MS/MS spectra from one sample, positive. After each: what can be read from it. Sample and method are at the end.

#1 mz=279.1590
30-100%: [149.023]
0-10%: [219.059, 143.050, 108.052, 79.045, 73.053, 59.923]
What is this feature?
Likely formula C16H22O4 ([M+H]+, ion C16H23O4+). Likely class: Benzene and substituted derivatives. Confidence 0.93. It comes off at 0.1 min.
Fragment ions: 149.023 C8H5O3+
Ranked candidates for C16H22O4 [M+H]+: 21% Diisobutyl phthalate, CC(C)COC(=O)c1ccccc1C(=O)OCC(C)C | 6% Dibutyl phthalate, CCCCOC(=O)c1ccccc1C(=O)OCCCC | 5% Octyl hydrogen phthalate, CCCCCCCCOC(=O)c1ccccc1C(=O)O | 3% 2-Methyl butyl propyl phthalate, CCCOC(=O)c1ccccc1C(=O)OCC(C)CC | 65% other

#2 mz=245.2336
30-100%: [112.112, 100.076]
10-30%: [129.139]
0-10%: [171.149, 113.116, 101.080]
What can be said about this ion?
Level 2: N1-acetylspermine | C12H28N4O | [M+H]+ | CC(=O)NCCCNCCCCNCCCN. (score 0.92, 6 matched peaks). It comes off at 0.5 min.
Fragment ions: 100.076 C5H10NO+ | 112.112 C7H14N+ | 129.139 C7H17N2+

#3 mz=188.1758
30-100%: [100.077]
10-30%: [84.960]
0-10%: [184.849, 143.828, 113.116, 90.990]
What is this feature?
Likely formula C9H21N3O ([M+H]+, ion C9H22N3O+). Confidence 0.98. It comes off at 0.6 min.
Fragment ions: 100.077 C5H10NO+ loss of C4H12N2
Ranked candidates for C9H21N3O [M+H]+: 28% N1-Acetylspermidine, CC(=O)NCCCNCCCCN | 72% other

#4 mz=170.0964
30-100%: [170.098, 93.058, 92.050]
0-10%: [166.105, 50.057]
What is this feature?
Ion formula C12H12N+; adduct and structure open. Confidence 1.00. It comes off at 3.9 min.
Fragment ions: 92.050 C6H6N+ loss of C6H6 | 93.058 C6H7N+• | 170.098 C12H12N+ precursor

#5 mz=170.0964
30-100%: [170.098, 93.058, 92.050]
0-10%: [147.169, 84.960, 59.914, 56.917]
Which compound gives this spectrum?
Ion formula C12H12N+; adduct and structure open. Likely class: Benzene and substituted derivatives. Confidence 1.00. It comes off at 6.2 min.
Fragment ions: 92.050 C6H6N+ loss of C6H6 | 93.058 C6H7N+• | 170.098 C12H12N+ precursor

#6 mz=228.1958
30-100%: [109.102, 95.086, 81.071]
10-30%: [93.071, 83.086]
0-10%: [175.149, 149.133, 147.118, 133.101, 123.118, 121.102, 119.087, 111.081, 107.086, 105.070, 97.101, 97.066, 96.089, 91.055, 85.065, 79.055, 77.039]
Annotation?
Ion formula C13H26NO2+; adduct and structure open. Confidence 1.00. It comes off at 9.3 min.
Fragment ions: 79.055 C6H7+ | 81.071 C6H9+ | 83.086 C6H11+ | 91.055 C7H7+ | 93.071 C7H9+ | 95.086 C7H11+ | 97.101 C7H13+ | 105.070 C8H9+ | 107.086 C8H11+ | 109.102 C8H13+ | 119.087 C9H11+ | 123.118 C9H15+ | 133.101 C10H13+ loss of C3H13NO2

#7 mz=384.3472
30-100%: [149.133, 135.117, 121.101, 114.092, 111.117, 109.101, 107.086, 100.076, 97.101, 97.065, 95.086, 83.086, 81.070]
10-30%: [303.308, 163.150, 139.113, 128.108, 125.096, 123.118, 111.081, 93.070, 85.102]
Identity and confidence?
Likely formula C23H45NO3 ([M+H]+, ion C23H46NO3+). Confidence 0.97. It comes off at 10.8 min.
Fragment ions: 81.070 C6H9+ | 83.086 C6H11+ | 85.102 C6H13+ | 93.070 C7H9+ | 95.086 C7H11+ | 97.065 C6H9O+ | 97.101 C7H13+ | 100.076 C5H10NO+ | 107.086 C8H11+ | 109.101 C8H13+ | 111.081 C7H11O+ | 111.117 C8H15+ | 114.092 C6H12NO+ | 121.101 C9H13+ | 123.118 C9H15+ | 125.096 C8H13O+ | 128.108 C7H14NO+ | 135.117 C10H15+ | 139.113 C9H15O+ | 149.133 C11H17+ | 163.150 C12H19+ | 303.308 C22H39+ loss of CH7NO3
Ranked candidates for C23H45NO3 [M+H]+: 13% 23-amino-23-oxotricosanoic acid, NC(=O)CCCCCCCCCCCCCCCCCCCCCC(=O)O | 87% other

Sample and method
Mass spectrometer: Thermo Fusion
Run type: standard
Material: metabolite standards
Study: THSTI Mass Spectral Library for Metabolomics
Keywords: metabolomics, standards
